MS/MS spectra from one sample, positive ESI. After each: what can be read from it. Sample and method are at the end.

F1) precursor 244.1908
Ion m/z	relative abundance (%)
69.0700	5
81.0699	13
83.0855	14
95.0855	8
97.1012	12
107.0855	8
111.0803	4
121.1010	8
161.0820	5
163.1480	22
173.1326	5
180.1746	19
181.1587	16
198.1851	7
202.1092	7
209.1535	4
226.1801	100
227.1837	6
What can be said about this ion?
Ion C13H26NO3+, likely [M+H]+ of C13H25NO3; structure open. It comes off at 9.8 min.
Peaks: 69.0700 = C5H9+; 81.0699 = C6H9+; 83.0855 = C6H11+; 95.0855 = C7H11+; 97.1012 = C7H13+; 107.0855 = C8H11+; 111.0803 = C7H11O+; 121.1010 = C9H13+; 163.1480 = C12H19+ (loss of CH7NO3); 173.1326 = C13H17+ (loss of H9NO3); 180.1746 = C12H22N+ (loss of CH2O2 + H2O); 181.1587 = C12H21O+ (loss of CH5NO2); 198.1851 = C12H24NO+ (loss of CH2O2); 209.1535 = C13H21O2+ (loss of H2O + NH3); 226.1801 = C13H24NO2+ (loss of H2O)
Ranked candidates for C13H25NO3 [M+H]+: 13-amino-13-oxotridecanoic acid, NC(=O)CCCCCCCCCCCC(=O)O (in silico): 0.21; other: 0.79

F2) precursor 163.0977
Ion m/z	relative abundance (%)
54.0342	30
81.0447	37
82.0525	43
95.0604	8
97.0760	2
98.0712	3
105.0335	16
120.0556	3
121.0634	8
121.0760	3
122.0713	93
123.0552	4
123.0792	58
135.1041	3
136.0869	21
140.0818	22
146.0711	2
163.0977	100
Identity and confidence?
Composition C8H11N4+; not identified further. It comes off at 10.1 min.
Peaks: 54.0342 = C3H4N+; 81.0447 = C4H5N2+ (loss of C4H6N2); 95.0604 = C5H7N2+ (loss of C3H4N2); 122.0713 = C6H8N3+ (loss of C2H3N); 123.0792 = C6H9N3+•; 136.0869 = C7H10N3+ (loss of HCN); 163.0977 = C8H11N4+ (precursor)

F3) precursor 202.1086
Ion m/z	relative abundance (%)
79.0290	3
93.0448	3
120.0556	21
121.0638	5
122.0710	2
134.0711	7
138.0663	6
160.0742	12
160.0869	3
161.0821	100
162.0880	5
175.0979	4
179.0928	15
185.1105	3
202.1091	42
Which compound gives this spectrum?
Composition C10H12N5+; not identified further. It comes off at 9.9 min.
Peaks: 120.0556 = C6H6N3+ (loss of C4H6N2); 134.0711 = C7H8N3+ (loss of C3H4N2); 160.0742 = C8H8N4+•; 161.0821 = C8H9N4+ (loss of C2H3N); 175.0979 = C9H11N4+ (loss of HCN); 202.1091 = C10H12N5+ (precursor)

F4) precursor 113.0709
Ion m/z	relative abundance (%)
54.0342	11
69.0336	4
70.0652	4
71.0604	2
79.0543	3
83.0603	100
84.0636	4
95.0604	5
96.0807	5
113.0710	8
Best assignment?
Composition C5H9N2O+; not identified further. It comes off at 9.9 min.
Peaks: 54.0342 = C3H4N+ (loss of C2H5NO); 69.0336 = C4H5O+ (loss of CH4N2); 70.0652 = C4H8N+ (loss of HNCO); 83.0603 = C4H7N2+ (loss of CH2O); 95.0604 = C5H7N2+ (loss of H2O); 113.0710 = C5H9N2O+ (precursor)

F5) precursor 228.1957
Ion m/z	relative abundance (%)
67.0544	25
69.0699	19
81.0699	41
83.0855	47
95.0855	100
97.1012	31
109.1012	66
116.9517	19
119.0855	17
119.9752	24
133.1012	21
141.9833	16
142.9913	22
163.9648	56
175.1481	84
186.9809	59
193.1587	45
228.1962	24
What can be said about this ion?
Composition C13H26NO2+; not identified further. It comes off at 9.9 min.
Peaks: 67.0544 = C5H7+; 69.0699 = C5H9+; 81.0699 = C6H9+; 83.0855 = C6H11+; 95.0855 = C7H11+; 97.1012 = C7H13+; 109.1012 = C8H13+; 119.0855 = C9H11+; 133.1012 = C10H13+ (loss of C3H13NO2); 175.1481 = C13H19+ (loss of 2 H2O + NH3); 193.1587 = C13H21O+ (loss of H2O + NH3); 228.1962 = C13H26NO2+ (precursor)

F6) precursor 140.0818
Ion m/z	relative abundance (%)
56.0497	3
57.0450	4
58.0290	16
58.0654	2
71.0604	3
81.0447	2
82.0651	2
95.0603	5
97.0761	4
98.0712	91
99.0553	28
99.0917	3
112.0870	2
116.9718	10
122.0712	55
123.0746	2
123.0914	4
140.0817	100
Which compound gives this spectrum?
Composition C6H10N3O+; not identified further. It comes off at 10.1 min.
Peaks: 57.0450 = C2H5N2+ (loss of C4H5NO); 58.0290 = C2H4NO+ (loss of C4H6N2); 95.0603 = C5H7N2+ (loss of CH3NO); 97.0761 = C5H9N2+ (loss of HNCO); 98.0712 = C4H8N3+ (loss of C2H2O); 99.0553 = C4H7N2O+ (loss of C2H3N); 122.0712 = C6H8N3+ (loss of H2O); 140.0817 = C6H10N3O+ (precursor)

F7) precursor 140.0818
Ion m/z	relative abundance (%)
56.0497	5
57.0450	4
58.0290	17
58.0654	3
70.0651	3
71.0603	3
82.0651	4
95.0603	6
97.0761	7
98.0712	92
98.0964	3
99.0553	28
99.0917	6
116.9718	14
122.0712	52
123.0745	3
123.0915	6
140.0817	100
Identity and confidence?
Composition C6H10N3O+; not identified further. It comes off at 10.2 min.
Peaks: 56.0497 = C3H6N+ (loss of C3H4N2O); 58.0290 = C2H4NO+ (loss of C4H6N2); 95.0603 = C5H7N2+ (loss of CH3NO); 97.0761 = C5H9N2+ (loss of HNCO); 98.0712 = C4H8N3+ (loss of C2H2O); 99.0553 = C4H7N2O+ (loss of C2H3N); 122.0712 = C6H8N3+ (loss of H2O); 140.0817 = C6H10N3O+ (precursor)

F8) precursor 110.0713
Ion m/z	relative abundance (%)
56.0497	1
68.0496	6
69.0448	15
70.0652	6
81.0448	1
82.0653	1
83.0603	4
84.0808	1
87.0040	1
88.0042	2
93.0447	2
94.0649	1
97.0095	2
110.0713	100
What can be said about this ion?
Composition C5H8N3+; not identified further. It comes off at 10.0 min.
Peaks: 56.0497 = C3H6N+ (loss of C2H2N2); 68.0496 = C4H6N+ (loss of CH2N2); 69.0448 = C3H5N2+ (loss of C2H3N); 70.0652 = C4H8N+ (loss of CN2); 81.0448 = C4H5N2+ (loss of CH3N); 83.0603 = C4H7N2+ (loss of HCN); 93.0447 = C5H5N2+ (loss of NH3); 110.0713 = C5H8N3+ (precursor)

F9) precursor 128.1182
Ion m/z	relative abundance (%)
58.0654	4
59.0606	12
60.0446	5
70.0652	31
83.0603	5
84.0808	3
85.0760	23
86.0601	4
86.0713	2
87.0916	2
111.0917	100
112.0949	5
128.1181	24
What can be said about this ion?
Composition C6H14N3+; not identified further. It comes off at 10.0 min.
Peaks: 59.0606 = C2H7N2+ (loss of C4H7N); 70.0652 = C4H8N+ (loss of C2H6N2); 83.0603 = C4H7N2+ (loss of C2H7N); 85.0760 = C4H9N2+ (loss of C2H5N); 111.0917 = C6H11N2+ (loss of NH3); 128.1181 = C6H14N3+ (precursor)
Ranked candidates for C6H13N3 [M+H]+: 2-(2-methyl-4,5-dihydroimidazol-1-yl)ethanamine, CC1=NCCN1CCN: 0.10; other: 0.90

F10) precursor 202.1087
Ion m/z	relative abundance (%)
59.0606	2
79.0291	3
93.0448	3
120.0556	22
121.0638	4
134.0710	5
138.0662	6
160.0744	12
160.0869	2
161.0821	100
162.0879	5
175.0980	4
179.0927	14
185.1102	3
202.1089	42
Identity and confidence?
Composition C10H12N5+; not identified further. It comes off at 10.1 min.
Peaks: 120.0556 = C6H6N3+ (loss of C4H6N2); 134.0710 = C7H8N3+ (loss of C3H4N2); 160.0744 = C8H8N4+•; 161.0821 = C8H9N4+ (loss of C2H3N); 202.1089 = C10H12N5+ (precursor)

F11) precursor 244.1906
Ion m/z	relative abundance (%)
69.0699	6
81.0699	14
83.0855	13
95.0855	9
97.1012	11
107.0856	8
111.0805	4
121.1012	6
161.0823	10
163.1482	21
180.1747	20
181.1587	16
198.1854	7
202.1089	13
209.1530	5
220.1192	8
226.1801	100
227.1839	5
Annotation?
Ion C13H26NO3+, likely [M+H]+ of C13H25NO3; structure open. It comes off at 10.1 min.
Peaks: 69.0699 = C5H9+; 81.0699 = C6H9+; 83.0855 = C6H11+; 95.0855 = C7H11+; 97.1012 = C7H13+; 107.0856 = C8H11+; 121.1012 = C9H13+; 163.1482 = C12H19+ (loss of CH7NO3); 180.1747 = C12H22N+ (loss of CH2O2 + H2O); 181.1587 = C12H21O+ (loss of CH5NO2); 198.1854 = C12H24NO+ (loss of CH2O2); 209.1530 = C13H21O2+ (loss of H2O + NH3); 226.1801 = C13H24NO2+ (loss of H2O)
Ranked candidates for C13H25NO3 [M+H]+: 13-amino-13-oxotridecanoic acid, NC(=O)CCCCCCCCCCCC(=O)O (in silico): 0.21; other: 0.79

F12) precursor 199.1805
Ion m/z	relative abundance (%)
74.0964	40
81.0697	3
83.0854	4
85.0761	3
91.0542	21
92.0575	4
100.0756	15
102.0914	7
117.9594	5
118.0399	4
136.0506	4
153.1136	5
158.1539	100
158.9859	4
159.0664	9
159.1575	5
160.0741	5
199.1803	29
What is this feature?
Composition C11H23N2O+; not identified further. Class: Organic carbonic acids and derivatives. It comes off at 9.8 min.
Peaks: 74.0964 = C4H12N+; 91.0542 = C7H7+; 100.0756 = C5H10NO+ (loss of C6H13N); 102.0914 = C5H12NO+ (loss of C6H11N); 158.1539 = C9H20NO+ (loss of C2H3N); 199.1803 = C11H23N2O+ (precursor)

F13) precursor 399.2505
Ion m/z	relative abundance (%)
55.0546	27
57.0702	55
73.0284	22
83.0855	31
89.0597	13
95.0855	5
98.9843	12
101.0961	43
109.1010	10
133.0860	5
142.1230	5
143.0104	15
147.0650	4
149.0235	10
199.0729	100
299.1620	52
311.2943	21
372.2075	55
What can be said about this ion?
Tri(butoxyethyl)phosphate, CCCCOCCOP(=O)(OCCOCCCC)OCCOCCCC; C18H39O7P, [M+H]+. No standard was run. Class: Organic phosphoric acids and derivatives. It comes off at 9.8 min.
Peaks: 55.0546 = C4H7+; 57.0702 = C4H9+ from *CCCC; 73.0284 = C3H5O2+; 83.0855 = C6H11+; 89.0597 = C4H9O2+; 95.0855 = C7H11+; 98.9843 = H4O4P+; 101.0961 = C6H13O+ from *CCOCCCC; 109.1010 = C8H13+; 133.0860 = C6H13O3+; 143.0104 = C2H8O5P+; 147.0650 = C6H11O4+; 199.0729 = C6H16O5P+; 299.1620 = C12H28O6P+ from *OP(=O)(OCCOCCCC)OCCOCCCC
Ranked candidates for C18H39O7P [M+H]+: Tri(butoxyethyl)phosphate, CCCCOCCOP(=O)(OCCOCCCC)OCCOCCCC: 0.93; other: 0.07

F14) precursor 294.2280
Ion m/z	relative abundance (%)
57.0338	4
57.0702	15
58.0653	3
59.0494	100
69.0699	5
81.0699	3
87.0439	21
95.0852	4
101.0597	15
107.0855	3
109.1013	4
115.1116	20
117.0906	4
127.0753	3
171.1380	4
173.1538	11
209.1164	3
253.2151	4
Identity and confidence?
Ion C14H32NO5+, likely [M+NH4]+ of C14H28O5; structure open. It comes off at 10.2 min.
Peaks: 57.0702 = C4H9+; 59.0494 = C3H7O+; 69.0699 = C5H9+; 87.0439 = C4H7O2+; 95.0852 = C7H11+; 101.0597 = C5H9O2+; 115.1116 = C7H15O+; 173.1538 = C10H21O2+

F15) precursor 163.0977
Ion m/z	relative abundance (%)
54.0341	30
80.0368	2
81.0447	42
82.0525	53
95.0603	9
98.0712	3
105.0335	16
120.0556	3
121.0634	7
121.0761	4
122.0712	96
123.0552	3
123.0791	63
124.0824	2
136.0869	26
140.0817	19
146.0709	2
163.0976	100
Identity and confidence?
Composition C8H11N4+; not identified further. It comes off at 10.2 min.
Peaks: 54.0341 = C3H4N+; 81.0447 = C4H5N2+ (loss of C4H6N2); 95.0603 = C5H7N2+ (loss of C3H4N2); 122.0712 = C6H8N3+ (loss of C2H3N); 123.0791 = C6H9N3+•; 136.0869 = C7H10N3+ (loss of HCN); 163.0976 = C8H11N4+ (precursor)

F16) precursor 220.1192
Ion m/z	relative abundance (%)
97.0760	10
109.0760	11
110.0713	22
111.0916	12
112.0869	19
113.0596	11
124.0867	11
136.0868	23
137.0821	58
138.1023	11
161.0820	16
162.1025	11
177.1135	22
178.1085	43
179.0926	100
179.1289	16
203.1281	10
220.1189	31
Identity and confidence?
Best ion formula, uncertain: C10H14N5O+. It comes off at 10.3 min.
Peaks: 97.0760 = C5H9N2+; 109.0760 = C6H9N2+; 110.0713 = C5H8N3+; 111.0916 = C6H11N2+; 112.0869 = C5H10N3+; 124.0867 = C6H10N3+ (loss of C4H4N2O); 136.0868 = C7H10N3+ (loss of C3H4N2O); 137.0821 = C6H9N4+ (loss of C4H5NO); 138.1023 = C7H12N3+ (loss of C3H2N2O); 161.0820 = C8H9N4+ (loss of C2H5NO); 162.1025 = C9H12N3+ (loss of CH2N2O); 178.1085 = C8H12N5+ (loss of C2H2O); 179.0926 = C8H11N4O+ (loss of C2H3N); 220.1189 = C10H14N5O+ (precursor)

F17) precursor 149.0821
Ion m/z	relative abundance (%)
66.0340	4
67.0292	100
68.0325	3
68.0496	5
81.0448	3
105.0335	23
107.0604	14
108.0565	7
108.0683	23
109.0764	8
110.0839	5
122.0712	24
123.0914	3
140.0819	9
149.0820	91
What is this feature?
Composition C7H9N4+; not identified further. It comes off at 10.3 min.
Peaks: 67.0292 = C3H3N2+ (loss of C4H6N2); 68.0496 = C4H6N+ (loss of C3H3N3); 107.0604 = C6H7N2+ (loss of CH2N2); 108.0565 = C5H6N3+ (loss of C2H3N); 108.0683 = C6H8N2+•; 109.0764 = C6H9N2+ (loss of CN2); 122.0712 = C6H8N3+ (loss of HCN); 149.0820 = C7H9N4+ (precursor)

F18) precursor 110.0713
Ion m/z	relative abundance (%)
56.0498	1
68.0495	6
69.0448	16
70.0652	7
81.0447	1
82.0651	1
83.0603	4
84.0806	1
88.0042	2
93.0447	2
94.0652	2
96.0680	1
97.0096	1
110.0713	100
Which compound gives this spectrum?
Composition C5H8N3+; not identified further. May be an in-source fragment. It comes off at 10.1 min.
Peaks: 56.0498 = C3H6N+ (loss of C2H2N2); 68.0495 = C4H6N+ (loss of CH2N2); 69.0448 = C3H5N2+ (loss of C2H3N); 70.0652 = C4H8N+ (loss of CN2); 81.0447 = C4H5N2+ (loss of CH3N); 83.0603 = C4H7N2+ (loss of HCN); 93.0447 = C5H5N2+ (loss of NH3); 110.0713 = C5H8N3+ (precursor)

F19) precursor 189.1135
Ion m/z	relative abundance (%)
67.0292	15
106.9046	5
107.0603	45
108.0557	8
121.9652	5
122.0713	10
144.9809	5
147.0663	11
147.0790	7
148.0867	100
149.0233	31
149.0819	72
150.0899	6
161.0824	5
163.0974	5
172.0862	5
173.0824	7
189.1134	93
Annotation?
Composition C10H13N4+; not identified further. It comes off at 10.0 min.
Peaks: 67.0292 = C3H3N2+; 107.0603 = C6H7N2+ (loss of C4H6N2); 108.0557 = C5H6N3+ (loss of C5H7N); 122.0713 = C6H8N3+ (loss of C4H5N); 147.0663 = C7H7N4+ (loss of C3H6); 148.0867 = C8H10N3+ (loss of C2H3N); 149.0819 = C7H9N4+ (loss of C3H4); 161.0824 = C8H9N4+ (loss of C2H4); 163.0974 = C8H11N4+ (loss of C2H2); 172.0862 = C10H10N3+ (loss of NH3); 173.0824 = C9H9N4+ (loss of CH4); 189.1134 = C10H13N4+ (precursor)

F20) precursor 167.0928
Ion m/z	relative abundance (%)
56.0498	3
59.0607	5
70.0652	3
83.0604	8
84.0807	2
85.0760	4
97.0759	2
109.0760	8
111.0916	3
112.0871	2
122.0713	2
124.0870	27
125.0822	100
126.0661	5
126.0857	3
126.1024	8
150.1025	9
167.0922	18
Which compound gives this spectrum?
Ion C7H11N4O+, likely [M+H]+ of C7H10N4O; structure open. Class: Organonitrogen compounds. It comes off at 10.1 min.
Peaks: 59.0607 = C2H7N2+; 83.0604 = C4H7N2+ (loss of C3H4N2O); 109.0760 = C6H9N2+ (loss of CH2N2O); 124.0870 = C6H10N3+ (loss of HNCO); 125.0822 = C5H9N4+ (loss of C2H2O); 126.0661 = C5H8N3O+ (loss of C2H3N); 167.0922 = C7H11N4O+ (precursor)
Ranked candidates for C7H10N4O [M+H]+: CC(=O)Nc1nc(C)nc(C)n1 (in silico): 0.06; CC(=O)Nc1nnc(C)c(C)n1 (in silico): 0.05; N-[6-(methylamino)pyrimidin-4-yl]acetamide, CNc1cc(NC(C)=O)ncn1: 0.04; other: 0.85

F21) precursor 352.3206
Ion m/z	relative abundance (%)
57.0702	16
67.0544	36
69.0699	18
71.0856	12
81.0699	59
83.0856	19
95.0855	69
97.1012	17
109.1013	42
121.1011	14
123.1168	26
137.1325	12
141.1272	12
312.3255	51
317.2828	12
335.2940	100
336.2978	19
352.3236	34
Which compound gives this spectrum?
Composition C22H42NO2+; not identified further. It comes off at 10.1 min.
Peaks: 57.0702 = C4H9+; 67.0544 = C5H7+; 69.0699 = C5H9+; 71.0856 = C5H11+; 81.0699 = C6H9+; 83.0856 = C6H11+; 95.0855 = C7H11+; 97.1012 = C7H13+; 109.1013 = C8H13+; 121.1011 = C9H13+; 123.1168 = C9H15+; 137.1325 = C10H17+; 141.1272 = C9H17O+; 317.2828 = C22H37O+ (loss of H2O + NH3); 335.2940 = C22H39O2+ (loss of NH3); 352.3236 = C22H42NO2+ (precursor)

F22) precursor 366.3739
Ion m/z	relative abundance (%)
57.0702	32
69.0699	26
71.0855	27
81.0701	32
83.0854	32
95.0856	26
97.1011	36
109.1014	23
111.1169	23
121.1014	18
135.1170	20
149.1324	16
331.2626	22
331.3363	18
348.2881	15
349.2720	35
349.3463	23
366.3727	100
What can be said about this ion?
Composition C24H48NO+; not identified further. It comes off at 10.0 min.
Peaks: 57.0702 = C4H9+; 69.0699 = C5H9+; 71.0855 = C5H11+; 81.0701 = C6H9+; 83.0854 = C6H11+; 95.0856 = C7H11+; 97.1011 = C7H13+; 109.1014 = C8H13+; 111.1169 = C8H15+; 121.1014 = C9H13+; 135.1170 = C10H15+; 149.1324 = C11H17+; 331.3363 = C24H43+ (loss of H2O + NH3); 349.3463 = C24H45O+ (loss of NH3); 366.3727 = C24H48NO+ (precursor)

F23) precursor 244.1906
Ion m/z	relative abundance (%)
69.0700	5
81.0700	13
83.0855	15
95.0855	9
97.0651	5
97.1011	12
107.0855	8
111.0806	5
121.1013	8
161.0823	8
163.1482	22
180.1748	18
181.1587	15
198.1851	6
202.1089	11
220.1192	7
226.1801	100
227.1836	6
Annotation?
Ion C13H26NO3+, likely [M+H]+ of C13H25NO3; structure open. Class: Fatty Acyls. It comes off at 10.0 min.
Peaks: 69.0700 = C5H9+; 81.0700 = C6H9+; 83.0855 = C6H11+; 95.0855 = C7H11+; 97.0651 = C6H9O+; 97.1011 = C7H13+; 107.0855 = C8H11+; 111.0806 = C7H11O+; 121.1013 = C9H13+; 163.1482 = C12H19+ (loss of CH7NO3); 180.1748 = C12H22N+ (loss of CH2O2 + H2O); 181.1587 = C12H21O+ (loss of CH5NO2); 198.1851 = C12H24NO+ (loss of CH2O2); 226.1801 = C13H24NO2+ (loss of H2O)
Ranked candidates for C13H25NO3 [M+H]+: 13-amino-13-oxotridecanoic acid, NC(=O)CCCCCCCCCCCC(=O)O (in silico): 0.21; other: 0.79

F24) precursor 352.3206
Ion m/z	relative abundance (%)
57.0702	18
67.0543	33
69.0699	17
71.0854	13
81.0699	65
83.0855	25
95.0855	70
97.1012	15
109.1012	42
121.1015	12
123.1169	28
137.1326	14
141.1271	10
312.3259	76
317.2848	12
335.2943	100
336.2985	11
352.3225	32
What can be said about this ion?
Composition C22H42NO2+; not identified further. It comes off at 9.9 min.
Peaks: 57.0702 = C4H9+; 67.0543 = C5H7+; 69.0699 = C5H9+; 71.0854 = C5H11+; 81.0699 = C6H9+; 83.0855 = C6H11+; 95.0855 = C7H11+; 97.1012 = C7H13+; 109.1012 = C8H13+; 121.1015 = C9H13+; 123.1169 = C9H15+; 137.1326 = C10H17+; 141.1271 = C9H17O+; 317.2848 = C22H37O+ (loss of H2O + NH3); 335.2943 = C22H39O2+ (loss of NH3); 352.3225 = C22H42NO2+ (precursor)

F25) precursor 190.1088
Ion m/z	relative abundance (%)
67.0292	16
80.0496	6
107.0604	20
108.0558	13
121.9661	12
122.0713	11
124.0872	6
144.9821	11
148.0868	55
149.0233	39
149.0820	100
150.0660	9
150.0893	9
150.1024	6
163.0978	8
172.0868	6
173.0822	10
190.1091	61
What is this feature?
Composition C9H12N5+; not identified further. It comes off at 9.9 min.
Peaks: 67.0292 = C3H3N2+; 80.0496 = C5H6N+; 107.0604 = C6H7N2+ (loss of C3H5N3); 108.0558 = C5H6N3+ (loss of C4H6N2); 122.0713 = C6H8N3+ (loss of C3H4N2); 124.0872 = C6H10N3+ (loss of C3H2N2); 148.0868 = C8H10N3+ (loss of CH2N2); 149.0820 = C7H9N4+ (loss of C2H3N); 150.1024 = C8H12N3+ (loss of CN2); 163.0978 = C8H11N4+ (loss of HCN); 173.0822 = C9H9N4+ (loss of NH3); 190.1091 = C9H12N5+ (precursor)

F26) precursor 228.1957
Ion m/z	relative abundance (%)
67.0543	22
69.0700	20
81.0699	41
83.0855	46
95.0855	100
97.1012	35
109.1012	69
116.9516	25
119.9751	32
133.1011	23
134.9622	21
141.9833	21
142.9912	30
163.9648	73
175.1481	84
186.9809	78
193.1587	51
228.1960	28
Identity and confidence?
Composition C13H26NO2+; not identified further. It comes off at 10.1 min.
Peaks: 67.0543 = C5H7+; 69.0700 = C5H9+; 81.0699 = C6H9+; 83.0855 = C6H11+; 95.0855 = C7H11+; 97.1012 = C7H13+; 109.1012 = C8H13+; 133.1011 = C10H13+ (loss of C3H13NO2); 175.1481 = C13H19+ (loss of 2 H2O + NH3); 193.1587 = C13H21O+ (loss of H2O + NH3); 228.1960 = C13H26NO2+ (precursor)

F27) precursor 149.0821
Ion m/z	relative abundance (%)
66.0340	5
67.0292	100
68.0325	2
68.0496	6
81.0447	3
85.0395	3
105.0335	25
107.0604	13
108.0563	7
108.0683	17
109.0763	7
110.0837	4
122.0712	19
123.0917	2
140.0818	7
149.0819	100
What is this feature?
Composition C7H9N4+; not identified further. It comes off at 10.1 min.
Peaks: 66.0340 = C4H4N+ (loss of C3H5N3); 67.0292 = C3H3N2+ (loss of C4H6N2); 68.0496 = C4H6N+ (loss of C3H3N3); 107.0604 = C6H7N2+ (loss of CH2N2); 108.0563 = C5H6N3+ (loss of C2H3N); 108.0683 = C6H8N2+•; 109.0763 = C6H9N2+ (loss of CN2); 122.0712 = C6H8N3+ (loss of HCN); 149.0819 = C7H9N4+ (precursor)

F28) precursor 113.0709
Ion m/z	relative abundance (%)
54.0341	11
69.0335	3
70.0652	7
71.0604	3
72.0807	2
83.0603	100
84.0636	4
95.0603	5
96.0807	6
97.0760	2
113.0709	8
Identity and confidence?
Composition C5H9N2O+; not identified further. It comes off at 10.2 min.
Peaks: 54.0341 = C3H4N+ (loss of C2H5NO); 70.0652 = C4H8N+ (loss of HNCO); 83.0603 = C4H7N2+ (loss of CH2O); 95.0603 = C5H7N2+ (loss of H2O); 113.0709 = C5H9N2O+ (precursor)

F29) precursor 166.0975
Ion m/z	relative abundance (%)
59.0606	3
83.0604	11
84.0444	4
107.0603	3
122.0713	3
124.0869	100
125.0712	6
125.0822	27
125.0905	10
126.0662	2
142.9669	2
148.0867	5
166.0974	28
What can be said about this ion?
Ion C8H12N3O+, likely [M+H]+ of C8H11N3O; structure open. It comes off at 9.8 min.
Peaks: 83.0604 = C4H7N2+ (loss of C4H5NO); 124.0869 = C6H10N3+ (loss of C2H2O); 125.0712 = C6H9N2O+ (loss of C2H3N); 148.0867 = C8H10N3+ (loss of H2O); 166.0974 = C8H12N3O+ (precursor)
Ranked candidates for C8H11N3O [M+H]+: N-(2,5-dimethylpyrimidin-4-yl)acetamide, CC(=O)Nc1nc(C)ncc1C (in silico): 0.09; CC(=O)Nc1cnc(C)nc1C (in silico): 0.04; CC(=O)Nc1nc(C)cnc1C (in silico): 0.04; other: 0.83

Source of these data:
Acquired on: Q Exactive
Method: C18 positive ESI Q Exactive Plus
Run type: pooled QC
Study: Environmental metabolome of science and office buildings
